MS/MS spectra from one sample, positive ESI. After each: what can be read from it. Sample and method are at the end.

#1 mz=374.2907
356.280 63 C20H38NO4+ loss of H2O
310.237 94 C18H32NO3+ loss of C2H8O2
293.211 114 C18H29O3+ loss of C2H11NO2
292.226 42 C18H30NO2+ loss of C2H10O3
282.242 46 C17H32NO2+ loss of C3H8O3
210.149 59
173.117 41 C9H17O3+
154.123 278 C9H16NO+
130.123 999 C7H16NO+
113.096 52 C7H13O+
112.112 41 C7H14N+
109.101 47 C8H13+
95.086 241 C7H11+
71.049 58 C4H7O+
Result: C20H40NO5+; most likely C20H39NO5 as [M+H]+. No structure assigned. Confidence 0.91. Elutes at 533 s.

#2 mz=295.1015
188.071 31
163.060 16
145.050 133 C6H9O4+
133.049 128 C5H9O4+
127.039 141 C6H7O3+
115.039 733 C5H7O3+
109.028 37
97.028 715 C5H5O2+
91.039 43 C3H7O3+
87.044 84 C4H7O2+
85.028 625 C4H5O2+
81.034 29
73.029 999 C3H5O2+
71.013 69 C3H3O2+
Result: Composition C11H19O9+; not identified further. Confidence 1.00. Elutes at 518 s.

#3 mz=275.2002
275.200 999 precursor
257.190 98 C18H25O+ loss of H2O
147.117 268 C11H15+
145.101 168 C11H13+
133.101 363 C10H13+
131.086 123 C10H11+
119.086 309 C9H11+
107.086 108 C8H11+
105.070 442 C8H9+
95.086 112 C7H11+
93.070 129 C7H9+
91.054 228 C7H7+
81.070 135 C6H9+
79.054 105 C6H7+
Result: Composition C18H27O2+; not identified further. Likely class: Fatty Acyls. Confidence 1.00. Elutes at 548 s.

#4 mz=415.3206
415.321 999 precursor
397.310 115 C27H41O2+ loss of H2O
215.180 417 C16H23+
213.164 78 C16H21+
145.101 61 C11H13+
133.101 61 C10H13+
125.096 72 C8H13O+
121.101 95 C9H13+
119.086 68 C9H11+
109.101 63 C8H13+
107.086 89 C8H11+
105.070 60 C8H9+
95.086 74 C7H11+
81.070 91 C6H9+
Result: Composition C27H43O3+; not identified further. May be an in-source fragment. Confidence 1.00. Elutes at 521 s.

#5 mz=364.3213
364.321 999 precursor
272.258 159 C16H34NO2+ loss of C7H8
256.263 50 C16H34NO+
254.248 83 C16H32NO+
244.227 40 C14H30NO2+
238.253 31 C16H32N+
121.065 13
119.086 294 C9H11+
117.070 20
95.085 12
91.054 714 C7H7+
84.081 17
81.070 15
81.034 23
Result: Composition C23H42NO2+; not identified further. Likely class: Benzene and substituted derivatives. Confidence 1.00. Elutes at 522 s.

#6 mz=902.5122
902.511 999 precursor
255.211 201 C19H27+
161.133 364 C12H17+
159.117 124 C12H15+
147.117 168 C11H15+
145.050 148 C6H9O4+
127.039 250 C6H7O3+
126.128 190 C8H16N+
124.112 151 C8H14N+
109.028 110 C6H5O2+
105.070 135 C8H9+
97.028 388 C5H5O2+
85.028 847 C4H5O2+
70.065 175 C4H8N+
Result: C45H76NO17+; most likely C45H75NO17 as [M+H]+. No structure assigned. Likely class: Steroids and steroid derivatives. Confidence 0.99. Elutes at 516 s.
Possible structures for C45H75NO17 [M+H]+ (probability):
27% CC1CCC2(NC1)OC1CC3C4CCC5CC(OC6OC(CO)C(OC7OC(CO)C(O)C(O)C7OC7OC(CO)C(O)C(O)C7O)C(O)C6O)CCC5(C)C4CCC3(C)C1C2C
5% CC1CCC2(NC1)OC1CC3C4CCC5CC(OC6OC(CO)C(O)C(OC7OC(CO)C(O)C(O)C7O)C6OC6OC(CO)C(O)C(O)C6O)CCC5(C)C4CCC3(C)C1C2C (in silico)
68% something else

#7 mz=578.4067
578.405 999 precursor
560.395 93 C33H54NO6+ loss of H2O
255.211 117 C19H27+
161.133 161 C12H17+
159.117 45 C12H15+
147.117 63 C11H15+
145.101 34 C11H13+
126.128 42 C8H16N+
107.086 32 C8H11+
105.070 38 C8H9+
97.028 36 C5H5O2+
91.039 39 C3H7O3+
85.029 43 C4H5O2+
70.065 53 C4H8N+
Result: C33H56NO7+; most likely C33H55NO7 as [M+H]+. No structure assigned. Likely class: Steroids and steroid derivatives. Confidence 0.99. Elutes at 527 s.
Possible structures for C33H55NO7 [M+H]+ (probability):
46% CC1CCC2(NC1)OC1CC3C4CCC5CC(OC6OC(CO)C(O)C(O)C6O)CCC5(C)C4CCC3(C)C1C2C
54% something else

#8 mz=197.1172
197.117 726 precursor
179.107 999 C11H15O2+ loss of H2O
161.096 333 C11H13O+ loss of 2 H2O
151.112 55 C10H15O+ loss of CH2O2
137.096 50 C9H13O+ loss of C2H4O2
135.117 573 C10H15+ loss of CH2O3
133.101 568 C10H13+ loss of CH2O2 + H2O
121.065 48 C8H9O+ loss of C3H8O2
119.086 61 C9H11+ loss of C2H6O3
107.086 548 C8H11+ loss of C3H6O3
105.070 163 C8H9+ loss of C3H8O3
95.049 52 C6H7O+
93.070 156 C7H9+
91.054 89 C7H7+
Result: Neutral formula C11H16O3 ([M+H]+); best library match Loliolide, SMILES CC1(C)CC(O)CC2(C)OC(=O)C=C12. Belongs to Organoheterocyclic compounds / Benzofurans. Elutes at 545 s.

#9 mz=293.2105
293.210 304 precursor
275.200 213 C18H27O2+ loss of H2O
177.127 111 C12H17O+
151.112 999 C10H15O+
147.044 118 C9H7O2+
107.085 172 C8H11+
105.070 95 C8H9+
95.086 108 C7H11+
95.049 164 C6H7O+
93.070 101 C7H9+
91.054 102 C7H7+
81.070 102 C6H9+
81.034 127 C5H5O+
79.054 96 C6H7+
Result: Composition C18H29O3+; not identified further. Confidence 1.00. Elutes at 542 s.

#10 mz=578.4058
578.406 999 precursor
560.395 96 C33H54NO6+ loss of H2O
255.211 124 C19H27+
161.133 154 C12H17+
159.117 38 C12H15+
147.117 63 C11H15+
145.101 35 C11H13+
126.128 41 C8H16N+
124.112 37 C8H14N+
114.091 31 C6H12NO+
105.070 31 C8H9+
91.039 35 C3H7O3+
85.029 35 C4H5O2+
70.065 50 C4H8N+
Result: Composition C33H56NO7+; not identified further. Likely class: Steroids and steroid derivatives. Confidence 1.00. Elutes at 548 s.

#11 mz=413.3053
413.305 999 precursor
395.295 222
255.211 719 C19H27+
213.164 331 C16H21+
161.133 263 C12H17+
159.117 199 C12H15+
157.101 217 C12H13+
145.101 221 C11H13+
139.112 254 C9H15O+
133.101 196 C10H13+
107.086 195 C8H11+
105.070 184 C8H9+
95.086 201 C7H11+
81.070 425 C6H9+
Result: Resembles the [M+H]+ spectrum of Pregnenolone acetate (CC(=O)OC1CCC2(C)C(=CCC3C2CCC2(C)C(C(C)=O)CCC32)C1, m/z 359.2581); the precursor differs by +C4H6. (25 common, 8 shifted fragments) Likely C27H40O3, observed as [M+H]+. The formula is firmer than the structure. Elutes at 529 s.

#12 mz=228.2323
228.232 578 precursor
183.174 999 C12H23O+ loss of C2H7N
164.034 11
141.127 29
123.117 41 C9H15+
109.101 74 C8H13+
97.101 21
95.086 91 C7H11+
85.065 13
83.086 29
81.070 81 C6H9+
71.086 70 C5H11+
71.049 164 C4H7O+
Result: Composition C14H30NO+; not identified further. Confidence 1.00. Elutes at 544 s.

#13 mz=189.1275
189.128 999 precursor
174.104 62
171.117 759 C13H15+ loss of H2O
165.021 56
159.117 137 C12H15+ loss of CH2O
156.094 484 C12H12+•
147.117 148 C11H15+ loss of C2H2O
147.081 63 C10H11O+ loss of C3H6
145.101 175 C11H13+ loss of C2H4O
143.086 68 C11H11+ loss of C2H6O
133.101 57 C10H13+ loss of C3H4O
119.086 146 C9H11+ loss of C4H6O
105.070 94 C8H9+ loss of C5H8O
91.054 44 C7H7+ loss of C6H10O
Result: Composition C13H17O+; not identified further. Confidence 1.00. Elutes at 532 s.

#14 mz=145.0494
145.050 103 precursor
127.039 114 C6H7O3+ loss of H2O
122.019 57
121.966 628
117.070 63
109.028 130 C6H5O2+ loss of 2 H2O
105.070 46
103.955 64
99.044 240 C5H7O2+ loss of CH2O2
97.028 387 C5H5O2+ loss of CH4O2
85.028 999 C4H5O2+ loss of C2H4O2
83.013 39
81.034 191 C5H5O+ loss of CH2O2 + H2O
71.049 97 C4H7O+ loss of C2H2O3
Result: Composition C6H9O4+; not identified further. May be an in-source fragment. Confidence 1.00. Elutes at 515 s.

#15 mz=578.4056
578.406 999 precursor
560.395 110 C33H54NO6+ loss of H2O
255.211 121 C19H27+
161.133 164 C12H17+
159.117 37 C12H15+
147.117 67 C11H15+
145.101 34 C11H13+
126.128 50 C8H16N+
114.092 32 C6H12NO+
105.070 36 C8H9+
97.028 33 C5H5O2+
91.039 48 C3H7O3+
85.029 41 C4H5O2+
70.065 48 C4H8N+
Result: Composition C33H56NO7+; not identified further. Likely class: Steroids and steroid derivatives. Confidence 1.00. Elutes at 522 s.

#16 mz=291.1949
291.195 999 precursor
273.185 464 C18H25O2+ loss of H2O
149.096 369 C10H13O+
145.101 229 C11H13+
135.081 460 C9H11O+
131.086 267 C10H11+
109.065 351 C7H9O+
107.049 480 C7H7O+
105.070 251 C8H9+
99.008 303
93.070 313 C7H9+
91.054 288 C7H7+
81.070 322 C6H9+
79.054 291 C6H7+
Result: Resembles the [M+H]+ spectrum of 5-[2-(furan-3-yl)ethyl]-8a-(hydroxymethyl)-5,6-dimethyl-3,4,4a,6,7,8-hexahydronaphthalene-1-carboxylic acid (CC1CCC2(CO)C(C(=O)O)=CCCC2C1(C)CCc1ccoc1, m/z 333.2060); the precursor differs by -C2H2O. 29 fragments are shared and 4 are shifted. Likely C18H26O3, observed as [M+H]+. Treat the relationship as a lead only. Elutes at 547 s.

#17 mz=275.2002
275.200 999 precursor
257.190 111 C18H25O+ loss of H2O
147.117 238 C11H15+
145.101 161 C11H13+
133.101 352 C10H13+
131.086 141 C10H11+
119.086 294 C9H11+
107.086 129 C8H11+
105.070 366 C8H9+
95.086 121 C7H11+
93.070 103 C7H9+
91.054 244 C7H7+
81.070 113 C6H9+
79.054 99 C6H7+
Result: Composition C18H27O2+; not identified further. Likely class: Fatty Acyls. Confidence 1.00. Elutes at 539 s.

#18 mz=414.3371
414.337 999 precursor
396.326 46 C27H42NO+ loss of H2O
275.200 82 C18H27O2+
273.221 110 C19H29O+
255.211 116 C19H27+
161.133 168 C12H17+
159.117 60 C12H15+
147.117 79 C11H15+
145.101 49 C11H13+
135.117 96 C10H15+
133.101 48 C10H13+
119.086 47 C9H11+
107.086 60 C8H11+
93.070 64 C7H9+
Result: Composition C27H44NO2+; not identified further. Likely class: Steroids and steroid derivatives. Confidence 1.00. Elutes at 543 s.

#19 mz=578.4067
578.406 999 precursor
560.395 98 C33H54NO6+ loss of H2O
274.224 39
273.221 41 C19H29O+
255.211 128 C19H27+
161.133 180 C12H17+
159.117 40 C12H15+
147.117 73 C11H15+
145.101 35 C11H13+
126.128 44 C8H16N+
97.028 39 C5H5O2+
91.039 38 C3H7O3+
85.029 40 C4H5O2+
70.065 51 C4H8N+
Result: C33H56NO7+; most likely C33H55NO7 as [M+H]+. No structure assigned. Likely class: Steroids and steroid derivatives. Confidence 0.99. Elutes at 536 s.
Possible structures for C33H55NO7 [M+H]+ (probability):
46% CC1CCC2(NC1)OC1CC3C4CCC5CC(OC6OC(CO)C(O)C(O)C6O)CCC5(C)C4CCC3(C)C1C2C
54% something else

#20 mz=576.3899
576.390 999 precursor
255.211 150 C19H27+
253.195 38 C19H25+
161.133 107 C12H17+
159.117 50 C12H15+
157.101 43 C12H13+
147.117 78 C11H15+
145.101 43 C11H13+
133.101 39 C10H13+
107.086 42 C8H11+
97.029 44 C5H5O2+
91.039 43 C3H7O3+
85.029 56 C4H5O2+
81.070 39 C6H9+
Result: Composition C33H54NO7+; not identified further. Likely class: Steroids and steroid derivatives. Confidence 0.98. Elutes at 550 s.

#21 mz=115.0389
115.039 208 precursor
97.028 999 C5H5O2+ loss of H2O
87.044 47 C4H7O2+ loss of CO
85.028 945 C4H5O2+ loss of CH2O
75.044 19
73.029 83 C3H5O2+ loss of C2H2O
71.013 290 C3H3O2+ loss of C2H4O
Result: Composition C5H7O3+; not identified further. Confidence 0.99. Elutes at 514 s.

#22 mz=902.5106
902.511 999 precursor
255.211 188 C19H27+
161.133 277 C12H17+
159.117 95 C12H15+
147.117 122 C11H15+
145.050 143 C6H9O4+
127.039 204 C6H7O3+
126.128 168 C8H16N+
124.112 125 C8H14N+
109.028 93 C6H5O2+
105.070 113 C8H9+
97.028 307 C5H5O2+
85.028 653 C4H5O2+
70.065 131 C4H8N+
Result: C45H76NO17+; most likely C45H75NO17 as [M+H]+. No structure assigned. Likely class: Steroids and steroid derivatives. Confidence 0.99. Elutes at 513 s.
Possible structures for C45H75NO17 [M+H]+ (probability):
27% CC1CCC2(NC1)OC1CC3C4CCC5CC(OC6OC(CO)C(OC7OC(CO)C(O)C(O)C7OC7OC(CO)C(O)C(O)C7O)C(O)C6O)CCC5(C)C4CCC3(C)C1C2C
5% CC1CCC2(NC1)OC1CC3C4CCC5CC(OC6OC(CO)C(O)C(OC7OC(CO)C(O)C(O)C7O)C6OC6OC(CO)C(O)C(O)C6O)CCC5(C)C4CCC3(C)C1C2C (in silico)
68% something else

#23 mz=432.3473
432.348 999 precursor
414.337 320 C27H44NO2+ loss of H2O
396.327 60 C27H42NO+ loss of 2 H2O
273.221 31 C19H29O+
255.211 27 C19H27+
162.128 234 C11H16N+
161.133 50 C12H17+
147.117 21 C11H15+
147.044 51 C9H7O2+
140.107 102 C8H14NO+
126.128 20 C8H16N+
112.112 21 C7H14N+
98.096 34 C6H12N+
95.086 26 C7H11+
Result: C27H46NO3+; most likely C27H45NO3 as [M+H]+. No structure assigned. Likely class: Steroids and steroid derivatives. Confidence 0.98. Elutes at 543 s.

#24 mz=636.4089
636.411 481 precursor
576.390 999 C33H54NO7+ loss of C2H4O2
547.363 133 C32H51O7+ loss of C3H7NO2
435.274 141 C25H39O6+
255.211 621 C19H27+
163.112 102 C11H15O+
161.133 344 C12H17+
149.096 180 C10H13O+
147.117 168 C11H15+
145.101 126 C11H13+
131.085 182 C10H11+
91.039 114 C3H7O3+
85.028 146 C4H5O2+
84.081 143 C5H10N+
Result: C35H58NO9+; most likely C35H57NO9 as [M+H]+. No structure assigned. Likely class: Steroids and steroid derivatives. Confidence 0.94. Elutes at 515 s.
Possible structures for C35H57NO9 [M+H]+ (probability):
18% CC(=O)OC1CC(C)CNC12OC1CC3C4CCC5CC(OC6OC(CO)C(O)C(O)C6O)CCC5(C)C4CCC3(C)C1C2C (in silico)
82% something else

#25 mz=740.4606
740.458 999 precursor
722.446 80 C39H64NO11+ loss of H2O
273.221 59 C19H29O+
255.211 142 C19H27+
161.133 206 C12H17+
159.117 71 C12H15+
147.117 95 C11H15+
145.101 75 C11H13+
127.039 74 C6H7O3+
126.128 89 C8H16N+
105.070 64 C8H9+
97.028 131 C5H5O2+
85.029 293 C4H5O2+
70.065 72 C4H8N+
Result: C39H66NO12+; most likely C39H65NO12 as [M+H]+. No structure assigned. Likely class: Steroids and steroid derivatives. Confidence 0.99. Elutes at 523 s.
Possible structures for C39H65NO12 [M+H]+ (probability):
30% gamma-Tomatine, CC1CCC2(NC1)OC1CC3C4CCC5CC(OC6OC(CO)C(OC7OC(CO)C(O)C(O)C7O)C(O)C6O)CCC5(C)C4CCC3(C)C1C2C
3% CC1CCC2(NC1)OC1CC3C4CCC5CC(OC6OC(CO)C(O)C(O)C6OC6OC(CO)C(O)C(O)C6O)CCC5(C)C4CCC3(C)C1C2C (in silico)
67% something else

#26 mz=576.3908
576.390 999 precursor
255.211 183 C19H27+
161.133 153 C12H17+
159.117 55 C12H15+
147.117 86 C11H15+
145.101 48 C11H13+
133.101 43 C10H13+
107.086 42 C8H11+
105.070 36 C8H9+
97.028 50 C5H5O2+
95.086 35 C7H11+
91.039 48 C3H7O3+
85.029 65 C4H5O2+
81.070 45 C6H9+
Result: C33H54NO7+; most likely C33H53NO7 as [M+H]+. No structure assigned. Likely class: Steroids and steroid derivatives. Confidence 0.91. Elutes at 534 s.

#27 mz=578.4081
578.405 999 precursor
560.394 101 C33H54NO6+ loss of H2O
274.224 56
273.221 60 C19H29O+
255.211 155 C19H27+
161.133 216 C12H17+
159.117 52 C12H15+
147.117 78 C11H15+
126.128 48 C8H16N+
105.070 41 C8H9+
97.028 46 C5H5O2+
91.039 47 C3H7O3+
85.028 47 C4H5O2+
70.065 57 C4H8N+
Result: C33H56NO7+; most likely C33H55NO7 as [M+H]+. No structure assigned. Likely class: Steroids and steroid derivatives. Confidence 0.98. Elutes at 537 s.
Possible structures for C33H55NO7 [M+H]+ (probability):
46% CC1CCC2(NC1)OC1CC3C4CCC5CC(OC6OC(CO)C(O)C(O)C6O)CCC5(C)C4CCC3(C)C1C2C
54% something else

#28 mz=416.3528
416.352 999 precursor
398.342 124 C27H44NO+ loss of H2O
273.221 72 C19H29O+
255.211 87 C19H27+
200.201 28
161.133 202 C12H17+
159.117 32 C12H15+
147.117 42 C11H15+
145.101 23 C11H13+
126.128 36 C8H16N+
124.112 25 C8H14N+
107.086 21 C8H11+
105.070 28 C8H9+
70.065 34 C4H8N+
Result: Neutral formula C27H45NO2 ([M+H]+); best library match Tomatidine, SMILES CC1CCC2(NC1)OC1CC3C4CCC5CC(O)CCC5(C)C4CCC3(C)C1C2C. Class: Steroids and steroid derivatives. Elutes at 544 s.

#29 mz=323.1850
305.174 715 C18H25O4+ loss of H2O
291.215 786
287.164 611 C18H23O3+ loss of 2 H2O
151.076 340 C9H11O2+
149.060 695 C9H9O2+
147.044 999 C9H7O2+
135.080 465 C9H11O+
125.096 480 C8H13O+
123.081 409 C8H11O+
107.086 350 C8H11+
97.101 365 C7H13+
93.070 475 C7H9+
81.070 537 C6H9+
79.054 335 C6H7+
Result: Composition C18H27O5+; not identified further. Confidence 1.00. Elutes at 547 s.

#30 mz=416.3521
416.353 999 precursor
398.343 113 C27H44NO+ loss of H2O
273.221 78 C19H29O+
255.211 90 C19H27+
161.133 195 C12H17+
159.117 24 C12H15+
147.117 40 C11H15+
133.101 22 C10H13+
126.128 37 C8H16N+
124.112 24 C8H14N+
114.091 20 C6H12NO+
107.086 25 C8H11+
105.070 20 C8H9+
70.065 36 C4H8N+
Result: [M+H]+ of Tomatidine (C27H45NO2); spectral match. CC1CCC2(NC1)OC1CC3C4CCC5CC(O)CCC5(C)C4CCC3(C)C1C2C. Class: Lipids and lipid-like molecules / Steroids and steroid derivatives. Elutes at 522 s.

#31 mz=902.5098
902.509 999 precursor
255.210 200 C19H27+
161.133 331 C12H17+
147.117 178 C11H15+
145.101 136 C11H13+
145.050 136 C6H9O4+
127.039 287 C6H7O3+
126.128 216 C8H16N+
124.112 145 C8H14N+
109.029 120 C6H5O2+
105.070 156 C8H9+
97.028 391 C5H5O2+
85.029 852 C4H5O2+
70.065 165 C4H8N+
Result: C45H76NO17+; most likely C45H75NO17 as [M+H]+. No structure assigned. Likely class: Steroids and steroid derivatives. Confidence 0.99. Elutes at 520 s.
Possible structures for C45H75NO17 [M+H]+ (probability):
27% CC1CCC2(NC1)OC1CC3C4CCC5CC(OC6OC(CO)C(OC7OC(CO)C(O)C(O)C7OC7OC(CO)C(O)C(O)C7O)C(O)C6O)CCC5(C)C4CCC3(C)C1C2C
5% CC1CCC2(NC1)OC1CC3C4CCC5CC(OC6OC(CO)C(O)C(OC7OC(CO)C(O)C(O)C7O)C6OC6OC(CO)C(O)C(O)C6O)CCC5(C)C4CCC3(C)C1C2C (in silico)
68% something else

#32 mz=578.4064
578.405 999 precursor
560.395 96 C33H54NO6+ loss of H2O
255.211 132 C19H27+
161.133 180 C12H17+
159.117 47 C12H15+
147.117 74 C11H15+
145.101 36 C11H13+
126.128 39 C8H16N+
124.112 38 C8H14N+
105.070 41 C8H9+
97.028 43 C5H5O2+
91.039 37 C3H7O3+
85.029 45 C4H5O2+
70.065 52 C4H8N+
Result: C33H56NO7+; most likely C33H55NO7 as [M+H]+. No structure assigned. Likely class: Steroids and steroid derivatives. Confidence 0.99. Elutes at 539 s.
Possible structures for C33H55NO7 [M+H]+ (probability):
46% CC1CCC2(NC1)OC1CC3C4CCC5CC(OC6OC(CO)C(O)C(O)C6O)CCC5(C)C4CCC3(C)C1C2C
54% something else

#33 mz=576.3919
576.390 999 precursor
255.211 167 C19H27+
161.133 121 C12H17+
159.117 58 C12H15+
157.101 40 C12H13+
147.117 82 C11H15+
145.101 58 C11H13+
133.101 50 C10H13+
107.086 41 C8H11+
105.070 44 C8H9+
97.028 51 C5H5O2+
91.039 56 C3H7O3+
85.029 57 C4H5O2+
81.070 52 C6H9+
Result: C33H54NO7+; most likely C33H53NO7 as [M+H]+. No structure assigned. Likely class: Steroids and steroid derivatives. Confidence 0.91. Elutes at 525 s.

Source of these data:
Species: Solanum lycopersicum
MS platform: Q Exactive
Run details: extract: methanol-water (1:1); material: Seedling; method: Scherzo column, positive ESI, Q Exactive; time: 24h
Dataset: Tomato Endophyte Positive Mode
Keywords: Tomato, Endophyte
